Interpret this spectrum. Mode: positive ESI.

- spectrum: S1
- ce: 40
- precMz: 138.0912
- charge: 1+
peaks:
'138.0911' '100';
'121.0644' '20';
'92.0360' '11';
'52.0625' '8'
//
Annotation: Ion formula C8H12NO+; adduct and structure open. tR 2.0 min.
Annotated peaks: 121.0644 C8H9O+ (NH3 lost) | 138.0911 C8H12NO+ (precursor)

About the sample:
Source given for the study: Homo sapiens
MS platform: Thermo Q Exactive Plus Orbitrap
Study design: Metabolomics of myeloid cells isolated from glioblastoma patients, comparing tumor-infiltrating cells with peripheral blood cells. The study examines the creatine pathway in tumor-associated myeloid cells.
Run details: chromatography: HILIC; Water''s Xbridge amide (100 x 3mm, 3.5 um); material: Brain
Dataset: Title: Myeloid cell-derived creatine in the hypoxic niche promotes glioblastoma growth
